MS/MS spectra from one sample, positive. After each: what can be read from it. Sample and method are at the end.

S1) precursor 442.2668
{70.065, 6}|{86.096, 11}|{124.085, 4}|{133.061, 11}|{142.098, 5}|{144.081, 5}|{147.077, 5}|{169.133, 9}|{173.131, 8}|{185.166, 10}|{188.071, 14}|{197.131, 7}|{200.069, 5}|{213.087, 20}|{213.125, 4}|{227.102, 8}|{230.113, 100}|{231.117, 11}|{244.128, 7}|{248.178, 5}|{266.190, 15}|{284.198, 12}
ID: Likely formula C20H35N5O6 ([M+H]+, ion C20H36N5O6+). Eluted at 55 s.
Assigned peaks: 70.065 = C4H8N+ | 86.096 = C5H12N+ | 133.061 = C4H9N2O3+ | 142.098 = C6H12N3O+ | 144.081 = C10H10N+ | 147.077 = C5H11N2O3+ | 169.133 = C9H17N2O+ | 185.166 = C10H21N2O+ | 188.071 = C11H10NO2+ | 213.087 = C9H13N2O4+ | 230.113 = C9H16N3O4+ | 244.128 = C10H18N3O4+ | 284.198 = C14H26N3O3+

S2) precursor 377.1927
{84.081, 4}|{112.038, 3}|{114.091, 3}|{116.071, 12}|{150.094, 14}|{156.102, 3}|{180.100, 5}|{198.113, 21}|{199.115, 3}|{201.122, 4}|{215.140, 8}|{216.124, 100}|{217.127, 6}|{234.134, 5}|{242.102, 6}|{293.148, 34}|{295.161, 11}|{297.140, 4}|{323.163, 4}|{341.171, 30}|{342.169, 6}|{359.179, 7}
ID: Likely formula C16H28N2O8 ([M+H]+, ion C16H29N2O8+). Likely class: Carboxylic acids and derivatives. Eluted at 36 s.
Assigned peaks: 116.071 = C5H10NO2+ | 198.113 = C10H16NO3+ | 215.140 = C10H19N2O3+ | 216.124 = C10H18NO4+ | 234.134 = C10H20NO5+ | 242.102 = C11H16NO5+ | 341.171 = C16H25N2O6+
Candidates for C16H28N2O8 [M+H]+, with the chance of each: CC(C)C(NCC(=O)C(O)C(O)C(O)CO)C(=O)N1CCCC1C(=O)O (in silico): 0.14 | other: 0.86

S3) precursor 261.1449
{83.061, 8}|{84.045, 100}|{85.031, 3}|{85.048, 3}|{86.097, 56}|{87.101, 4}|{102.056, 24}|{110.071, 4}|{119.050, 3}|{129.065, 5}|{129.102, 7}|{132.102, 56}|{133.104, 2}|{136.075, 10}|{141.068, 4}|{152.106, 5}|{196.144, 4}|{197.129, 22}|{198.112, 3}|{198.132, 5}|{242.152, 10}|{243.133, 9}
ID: Likely formula C11H20N2O5 ([M+H]+, ion C11H21N2O5+). Eluted at 41 s.
Assigned peaks: 83.061 = C4H7N2+ | 84.045 = C4H6NO+ | 86.097 = C5H12N+ | 102.056 = C4H8NO2+ | 129.065 = C5H9N2O2+ | 129.102 = C6H13N2O+ | 132.102 = C6H14NO2+ | 136.075 = C8H10NO+ | 152.106 = C9H14NO+ | 197.129 = C10H17N2O2+
Candidates for C11H20N2O5 [M+H]+, with the chance of each: glutamylisoleucine, CCC(C)C(NC(=O)C(N)CCC(=O)O)C(=O)O: 0.43 | Glu-Leu, CC(C)CC(NC(=O)C(N)CCC(=O)O)C(=O)O: 0.03 | gamma-Glu-Ile, CCC(C)C(NC(=O)CCC(N)C(=O)O)C(=O)O: 0.03 | other: 0.51

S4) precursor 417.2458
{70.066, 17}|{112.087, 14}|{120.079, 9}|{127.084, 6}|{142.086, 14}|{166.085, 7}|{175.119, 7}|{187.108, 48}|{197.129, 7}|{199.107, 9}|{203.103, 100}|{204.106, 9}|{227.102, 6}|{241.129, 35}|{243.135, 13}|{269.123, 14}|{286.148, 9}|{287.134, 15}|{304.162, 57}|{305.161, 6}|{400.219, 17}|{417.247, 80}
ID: Likely formula C17H32N6O6 ([M+H]+, ion C17H33N6O6+). Eluted at 32 s.
Assigned peaks: 112.087 = C5H10N3+ | 142.086 = C7H12NO2+ | 166.085 = C9H12NO2+ | 175.119 = C6H15N4O2+ | 187.108 = C8H15N2O3+ | 197.129 = C10H17N2O2+ | 203.103 = C8H15N2O4+ | 227.102 = C10H15N2O4+ | 241.129 = C10H17N4O3+ | 243.135 = C11H19N2O4+ | 269.123 = C11H17N4O4+ | 287.134 = C11H19N4O5+ | 304.162 = C11H22N5O5+ | 305.161 = C15H21N4O3+ | 400.219 = C17H30N5O6+ | 417.247 = C17H33N6O6+ (precursor)

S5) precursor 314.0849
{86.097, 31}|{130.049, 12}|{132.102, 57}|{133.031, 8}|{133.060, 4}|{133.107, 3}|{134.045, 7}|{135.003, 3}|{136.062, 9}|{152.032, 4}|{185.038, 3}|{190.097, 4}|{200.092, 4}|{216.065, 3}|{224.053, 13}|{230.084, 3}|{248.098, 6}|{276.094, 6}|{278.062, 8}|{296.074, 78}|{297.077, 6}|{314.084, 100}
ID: Likely formula C11H17NO8 ([M+Na]+, ion C11H17NNaO8+). Eluted at 19 s.
Assigned peaks: 86.097 = C5H12N+ | 130.049 = C5H8NO3+ | 132.102 = C6H14NO2+ | 134.045 = C4H8NO4+ | 152.032 = C5H7NNaO3+ | 200.092 = C9H14NO4+ | 224.053 = C8H11NNaO5+ | 296.074 = C11H15NNaO7+ | 314.084 = C11H17NNaO8+ (precursor)
Candidates for C11H17NO8 [M+Na]+, with the chance of each: N-Fructosyl pyroglutamate, O=C(O)C1CCC(=O)N1CC1(O)OC(CO)C(O)C1O: 0.15 | O=C(O)C1CCC(=O)N1CC1(O)OCC(O)C(O)C1O: 0.07 | O=C(O)C1CCC(=O)N1C1(CO)OC(CO)C(O)C1O: 0.04 | other: 0.74

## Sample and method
Source given for the study: food metagenome
Instrument: maXis
Study design: A reference collection of about 3500 food and beverage samples from the Global FoodOmics Project, analysed by untargeted LC-MS/MS to support a food-specific spectral search tool. The runs are not arranged as a controlled experiment with comparison groups.
Sample: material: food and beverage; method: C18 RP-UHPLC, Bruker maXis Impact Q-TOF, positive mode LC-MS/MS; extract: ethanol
Dataset: Global Foodomics dataset 3500
